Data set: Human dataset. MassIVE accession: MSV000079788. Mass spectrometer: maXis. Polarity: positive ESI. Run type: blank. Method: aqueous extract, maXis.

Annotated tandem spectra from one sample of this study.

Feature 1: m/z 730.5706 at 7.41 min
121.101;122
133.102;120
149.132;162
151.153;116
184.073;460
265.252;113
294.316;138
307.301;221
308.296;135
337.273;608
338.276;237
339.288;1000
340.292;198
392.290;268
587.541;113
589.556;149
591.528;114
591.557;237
Composition C41H81NO7P+; not identified further. Likely class: Glycerophospholipids.
Fragment ions: m/z 121.101 C9H13+ | m/z 133.102 C10H13+ | m/z 149.132 C11H17+ | m/z 265.252 C18H33O+ | m/z 294.316 C20H40N+ | m/z 307.301 C21H39O+ | m/z 308.296 C20H38NO+ | m/z 337.273 C21H37O3+ | m/z 339.288 C21H39O3+ | m/z 392.290 C20H43NO4P+ | m/z 587.541 C39H71O3+ (C2H10NO4P lost) | m/z 589.556 C39H73O3+ (C2H8NO4P lost)

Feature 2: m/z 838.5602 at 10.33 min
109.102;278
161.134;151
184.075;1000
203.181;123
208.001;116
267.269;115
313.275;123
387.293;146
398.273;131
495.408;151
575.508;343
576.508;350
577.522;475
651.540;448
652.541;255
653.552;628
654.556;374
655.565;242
[M+H]+ of PS 40:5, C46H80NO10P (rule-based lipid annotation).
Fragment ions: m/z 109.102 C8H13+ | m/z 203.181 C15H23+ | m/z 267.269 C18H35O+ | m/z 313.275 C19H37O3+ | m/z 652.541 C39H75NO4P+ (C7H6O6 lost) | m/z 654.556 C39H77NO4P+ (C7H4O6 lost) | m/z 655.565 C43H75O4+ (C3H6NO6P lost)

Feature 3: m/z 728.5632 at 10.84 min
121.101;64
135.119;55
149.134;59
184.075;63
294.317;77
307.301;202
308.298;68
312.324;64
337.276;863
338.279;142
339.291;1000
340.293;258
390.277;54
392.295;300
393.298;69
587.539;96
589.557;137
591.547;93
Composition C41H79NO7P+; not identified further. Likely class: Glycerophospholipids.
Fragment ions: m/z 121.101 C9H13+ | m/z 294.317 C20H40N+ | m/z 307.301 C21H39O+ | m/z 312.324 C20H42NO+ | m/z 392.295 C27H38NO+ | m/z 587.539 C39H71O3+ (C2H8NO4P lost) | m/z 589.557 C39H73O3+ (C2H6NO4P lost) | m/z 591.547 C35H76O4P+ (C6H3NO3 lost)

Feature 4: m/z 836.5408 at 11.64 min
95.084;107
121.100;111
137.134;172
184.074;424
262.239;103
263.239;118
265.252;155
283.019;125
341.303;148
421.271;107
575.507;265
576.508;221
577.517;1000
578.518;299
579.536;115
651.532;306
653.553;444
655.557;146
Fragments are those of a phosphatidylserine. Mass fits PS 40:6, C46H78NO10P, as [M+H]+. Sum composition; the individual chains are not resolved.
Fragment ions: m/z 95.084 C7H11+ | m/z 121.100 C9H13+ | m/z 262.239 C14H32NO3+ | m/z 265.252 C18H33O+ | m/z 283.019 C8H12O9P+ | m/z 341.303 C21H41O3+ | m/z 577.517 C37H69O4+ | m/z 653.553 C43H73O4+ (C3H6NO6P lost)

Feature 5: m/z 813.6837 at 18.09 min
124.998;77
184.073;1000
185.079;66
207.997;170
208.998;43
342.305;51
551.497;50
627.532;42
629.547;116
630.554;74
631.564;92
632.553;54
SM 42:2;O2, C47H93N2O6P, [M+H]+; sphingomyelin by its class-specific fragments.
Fragment ions: m/z 124.998 C4HN2O3+ | m/z 630.554 C37H77NO4P+ (C10H17NO2 lost)

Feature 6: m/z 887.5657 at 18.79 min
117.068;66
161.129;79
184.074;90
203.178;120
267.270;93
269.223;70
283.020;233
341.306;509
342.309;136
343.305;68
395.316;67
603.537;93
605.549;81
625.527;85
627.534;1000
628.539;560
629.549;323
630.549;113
Likely formula C47H83O13P ([M+H]+, ion C47H84O13P+). Likely class: Glycerophospholipids.
Fragment ions: m/z 117.068 C9H9+ | m/z 203.178 C15H23+ | m/z 267.270 C18H35O+ | m/z 283.020 C8H12O9P+ | m/z 341.306 C21H41O3+ | m/z 395.316 C24H43O4+ | m/z 603.537 C39H71O4+ | m/z 605.549 C39H73O4+ | m/z 625.527 C38H74O4P+ | m/z 627.534 C41H71O4+ | m/z 629.549 C41H73O4+
